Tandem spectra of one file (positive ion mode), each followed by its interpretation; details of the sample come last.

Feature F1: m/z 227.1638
79.0544/0.35 C6H7+
81.0699/0.21 C6H9+
83.0492/0.21 C5H7O+
83.0856/0.17 C6H11+
93.0698/0.29 C7H9+
95.0491/0.19 C6H7O+
95.0855/0.17 C7H11+
97.0646/0.12 C6H9O+
97.1012/0.71 C7H13+
107.0855/0.47 C8H11+
109.1011/0.36 C8H13+
111.0443/0.17 C6H7O2+
111.0805/0.15 C7H11O+
121.1010/0.23
123.0799/0.12
125.0961/1.00
135.0804/0.16
135.1165/0.23 C10H15+ loss of C3H8O3
145.1008/0.15 C11H13+ loss of C2H10O3
151.1118/0.24 C10H15O+ loss of C3H8O2
153.1272/0.45 C10H17O+ loss of C3H6O2
163.1120/0.25 C11H15O+ loss of C2H8O2
167.0704/0.13
171.1011/0.19 C9H15O3+ loss of C4H8
181.0486/0.12
181.1220/0.26 C11H17O2+ loss of C2H6O
189.1122/0.42
209.1527/0.12 C13H21O2+ loss of H2O
Result: Composition C13H23O3+; not identified further. Retention 4.5 min.

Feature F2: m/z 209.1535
79.0544/0.07 C6H7+
81.0700/0.09 C6H9+
83.0492/0.24 C5H7O+
91.0542/0.07 C7H7+
93.0699/0.15 C7H9+
95.0491/1.00 C6H7O+
95.0854/0.08 C7H11+
97.0648/0.09 C6H9O+
99.0440/0.20 C5H7O2+
107.0854/0.10 C8H11+
109.0648/0.06 C7H9O+
111.0440/0.24 C6H7O2+ loss of C7H14
111.0804/0.11 C7H11O+ loss of C6H10O
121.0648/0.09 C8H9O+ loss of C5H12O
121.1010/0.07
125.0596/0.06 C7H9O2+ loss of C6H12
135.1167/0.12 C10H15+ loss of C3H6O2
145.1011/0.08 C11H13+ loss of C2H8O2
149.0596/0.09
149.0960/0.07 C10H13O+ loss of C3H8O
151.1117/0.75 C10H15O+ loss of C3H6O
153.1272/0.18 C10H17O+ loss of C3H4O
163.1117/0.14 C11H15O+ loss of C2H6O
173.0960/0.05
177.0543/0.05
181.1221/0.06 C11H17O2+ loss of C2H4
191.1065/0.16
209.1530/0.10 C13H21O2+ precursor
Result: Composition C13H21O2+; not identified further. Retention 4.5 min.

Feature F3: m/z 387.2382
79.0544/0.21 C6H7+
81.0701/0.16 C6H9+
83.0856/0.34 C6H11+
87.0441/0.19 C4H7O2+
91.0542/0.05 C7H7+
93.0698/0.13 C7H9+
95.0492/0.05 C6H7O+
95.0855/0.07 C7H11+
97.0648/0.15 C6H9O+
97.1012/0.75 C7H13+
105.0698/0.05 C8H9+
107.0854/0.32 C8H11+
109.1011/0.05 C8H13+
111.0806/0.10 C7H11O+
115.0391/0.11 C5H7O3+
119.0856/0.05 C9H11+
121.1012/0.05
125.0599/0.10 C7H9O2+
125.0960/1.00
135.0804/0.16
137.0596/0.07 C8H9O2+
143.0702/0.25 C7H11O3+
143.1067/0.07 C8H15O2+
153.0911/0.18 C9H13O2+
167.0704/0.06 C9H11O3+
171.1019/0.13 C9H15O3+
189.1121/0.52 C9H17O4+
217.1433/0.11 C11H21O4+
Result: Composition C20H35O7+; not identified further. Retention 4.5 min.

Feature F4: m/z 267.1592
79.0544/0.33 C6H7+
81.0337/0.46 C5H5O+
81.0699/0.73 C6H9+
83.0856/0.31 C6H11+
85.0650/0.34 C5H9O+
93.0698/0.49 C7H9+
95.0491/0.38 C6H7O+
95.0854/0.67 C7H11+
97.1012/0.49 C7H13+
99.0442/0.38 C5H7O2+
105.0698/0.42 C8H9+
107.0854/0.58 C8H11+
109.0647/0.49 C7H9O+
109.1012/0.65 C8H13+
119.0853/0.45 C9H11+
121.1011/0.41
123.0804/1.00
125.0960/0.74
133.1010/0.49 C10H13+
137.0959/0.49 C9H13O+
147.1168/0.33 C11H15+
149.0961/0.33 C10H13O+
151.0751/0.35 C9H11O2+
209.1173/0.48 C12H17O3+ loss of C3H6O
231.1383/0.40 C15H19O2+ loss of 2 H2O
249.1484/0.50 C15H21O3+ loss of H2O
249.1849/0.69
267.1584/0.88 C15H23O4+ precursor
Result: Composition C15H23O4+; not identified further. Retention 4.5 min.
Structure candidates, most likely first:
- Dihydroartemisinin, CC1CCC2C(C)C(O)OC3OC4(C)CCC1C32OO4 as [M+H-H2O]+, p=6%
- CC1=COC2OC3(C)CCC4C(C)CCC1C24OO3 as [M+H]+, p=4%
- not listed, p=90%

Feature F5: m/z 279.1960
79.0543/0.21 C6H7+
81.0700/0.79 C6H9+
85.0648/0.19 C5H9O+
93.0699/0.43 C7H9+
95.0490/0.17 C6H7O+
95.0855/0.61 C7H11+
99.0803/0.18 C6H11O+
105.0698/0.28 C8H9+
107.0855/0.45 C8H11+
109.0648/0.49 C7H9O+
109.1012/0.36 C8H13+
111.0805/0.44 C7H11O+
119.0855/0.35 C9H11+
121.1010/0.25
123.0802/0.31
125.0960/1.00
133.1010/0.29 C10H13+
135.0805/0.18
135.1167/0.22 C10H15+
145.1013/0.27 C11H13+
147.1165/0.18 C11H15+
149.0961/0.49 C10H13O+
151.1117/0.58 C10H15O+
163.1115/0.23 C11H15O+
175.1120/0.17 C12H15O+
219.0570/0.94
261.1848/0.45 C17H25O2+ loss of H2O
279.1953/0.51 C17H27O3+ precursor
Result: Composition C17H27O3+; not identified further. Retention 4.5 min.

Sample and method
Organism listed for the study: Homo sapiens
Mass spectrometer: Q Exactive
Preparation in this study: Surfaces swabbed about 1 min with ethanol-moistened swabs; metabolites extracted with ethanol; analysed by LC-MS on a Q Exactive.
Material: surface swab
Extract: ethanol
Setting: house
Data set: Homechem LCMS data
Tags: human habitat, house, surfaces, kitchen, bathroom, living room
